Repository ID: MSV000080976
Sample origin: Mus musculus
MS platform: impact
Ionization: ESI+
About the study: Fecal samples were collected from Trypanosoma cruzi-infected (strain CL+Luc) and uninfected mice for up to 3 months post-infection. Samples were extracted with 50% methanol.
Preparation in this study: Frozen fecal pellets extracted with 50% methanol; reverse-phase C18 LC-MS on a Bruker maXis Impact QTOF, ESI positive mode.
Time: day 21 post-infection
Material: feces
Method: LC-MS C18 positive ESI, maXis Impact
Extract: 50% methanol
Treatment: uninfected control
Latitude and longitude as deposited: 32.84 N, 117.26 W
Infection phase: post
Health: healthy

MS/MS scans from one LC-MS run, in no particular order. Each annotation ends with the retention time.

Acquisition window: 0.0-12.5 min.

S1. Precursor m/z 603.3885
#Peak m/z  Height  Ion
157.015  3
163.005  7
181.018  4
199.026  100  C8H7O6+
200.030  6
217.037  39  C8H9O7+
218.039  2
425.266  4  C25H38NaO4+
425.342  4
427.358  4  C27H48NaO2+
563.863  3
599.878  7
600.377  7
600.874  3
601.371  9
603.390  50  C33H56NaO8+ precursor
S2. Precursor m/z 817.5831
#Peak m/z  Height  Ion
159.123  6
161.138  2
319.245  3
337.256  14  C24H33O+
338.259  4
343.267  3
353.250  5  C24H33O2+
355.266  100  C24H35O2+
356.270  28
357.273  3
371.261  4
373.277  84  C24H37O3+
374.280  24
375.283  3
389.272  3
391.287  27  C24H39O4+
392.290  8
S3. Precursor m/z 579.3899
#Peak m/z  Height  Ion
109.108  10
131.076  28
133.105  9
135.123  11
141.024  54
147.122  9
149.139  10
161.137  12
187.154  10
203.183  10
215.183  8
241.198  24  C18H25+
255.215  18  C19H27+
259.211  10
283.246  9  C21H31+
367.339  100  C27H43+
368.342  33
385.350  59  C27H45O+
386.353  27
548.357  20
577.361  27
577.859  10
S4. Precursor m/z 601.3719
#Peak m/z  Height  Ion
131.075  20
141.024  11
163.003  12
165.096  7
172.948  7
181.015  8  C8H5O5+
199.026  100  C8H7O6+
200.028  6
201.102  7
217.036  66  C8H9O7+
230.124  6
369.356  11  C27H45+
425.266  6  C25H38NaO4+
425.341  88  C27H46NaO2+
426.344  31
427.352  7
467.345  6
486.263  6
539.273  10
570.367  18
599.384  65
601.373  71  C33H54NaO8+ precursor
S5. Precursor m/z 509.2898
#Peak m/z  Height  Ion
85.036  20
95.093  6
126.028  42
144.108  18
177.168  9
180.106  7  C7H18NO2S+
195.181  12
223.173  5  C14H23O2+
255.175  6  C18H23O+
259.194  22
260.196  7
297.209  17  C17H29O4+
325.200  6
330.179  14
343.211  6
348.186  11  C16H30NO5S+
383.294  15  C21H39N2O4+
384.277  87  C21H38NO5+
385.280  25
489.299  6
507.274  9
509.289  100  C23H45N2O8S+ precursor
S6. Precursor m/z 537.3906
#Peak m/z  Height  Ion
84.088  6
120.087  5
129.108  11
130.092  11
147.119  24  C11H15+
148.009  9
148.124  5
227.147  5  C16H19O+
319.244  7
337.256  26
338.260  8
483.360  50  C30H47N2O3+
484.363  21
485.367  4
500.212  4
501.371  41  C30H49N2O4+
502.375  18
519.383  22  C30H51N2O5+
520.385  9
534.293  4
535.321  12
537.391  100  C30H53N2O6+ precursor
S7. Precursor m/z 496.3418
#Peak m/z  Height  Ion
86.103  5
104.113  25
125.006  9
184.078  100  C12H10NO+
185.081  7
258.116  3
313.279  4
478.333  4  C24H49NO6P+
496.341  18  C24H51NO7P+ precursor
S8. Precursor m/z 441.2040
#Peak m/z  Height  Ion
117.040  6
137.066  4
145.034  36
146.038  4
149.065  4
177.060  100
178.063  13
250.148  4
265.160  9  C19H21O+
267.174  4
439.177  3

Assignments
S1 (603.3885): Likely formula C33H56O8 ([M+Na]+, ion C33H56NaO8+). RT = 6.8 min
S2 (817.5831): Ion formula C48H81O10+; adduct and structure open. RT = 5.2 min.
Ranked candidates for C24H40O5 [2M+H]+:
- Muricholic acid, CC(CCC(=O)O)C1CCC2C3C(O)C(O)C4CC(O)CCC4(C)C3CCC12C, p=0.30
- 3beta,5alpha,6beta-Trihydroxycholan-24-oic Acid, CC(CCC(=O)O)C1CCC2C3CC(O)C4(O)CC(O)CCC4(C)C3CCC12C, p=0.04
- 1beta,3alpha,7alpha-Trihydroxy-5beta-cholan-24-oic Acid, CC(CCC(=O)O)C1CCC2C3C(O)CC4CC(O)CC(O)C4(C)C3CCC12C, p=0.03
- not listed, p=0.63
S3 (579.3899): Ion formula C33H55O8+; adduct and structure open. (p = 0.99). RT = 7.0 min
S4 (601.3719): Ion formula C33H54NaO8+; adduct and structure open. This ion alone may not settle the call. RT = 7.0 min
S5 (509.2898): Likely formula C23H44N2O8S ([M+H]+, ion C23H45N2O8S+). (p = 0.94). RT = 4.3 min.
Ranked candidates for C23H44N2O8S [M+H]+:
- C[N+](C)(C)CC(CC(=O)[O-])OC(=O)CCCCCCCCCCCCC(=O)NCCS(=O)(=O)O (in silico), p=0.22
- not listed, p=0.78
S6 (537.3906): Lys-CA, CC(CCC(=O)NC(CCCCN)C(=O)O)C1CCC2C3C(O)CC4CC(O)CCC4(C)C3CC(O)C12C or a close isomer (C30H52N2O6, [M+H]+). RT = 4.6 min.
Ranked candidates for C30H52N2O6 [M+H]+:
- Lys-CA, CC(CCC(=O)NC(CCCCN)C(=O)O)C1CCC2C3C(O)CC4CC(O)CCC4(C)C3CC(O)C12C, p=0.21
- CC(CCC(=O)NC(CCCCN)C(=O)O)C1C(O)CC2C3C(O)CC4CC(O)CCC4(C)C3CCC21C (in silico), p=0.03
- not listed, p=0.76
S7 (496.3418): Ion formula C24H51NO7P+; adduct and structure open. Likely class: Glycerophospholipids. (p = 0.99). RT = 6.7 min
S8 (441.2040): C24H28N2O6, seen as [M+H]+; assigned to Diferuloyl putrescine, COc1cc(C=CC(=O)NCCCCNC(=O)C=Cc2ccc(O)c(OC)c2)ccc1O. (p = 0.92). RT = 4.3 min.
Ranked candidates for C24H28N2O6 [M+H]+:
- Diferuloyl putrescine, COc1cc(C=CC(=O)NCCCCNC(=O)C=Cc2ccc(O)c(OC)c2)ccc1O, p=0.92
- not listed, p=0.08
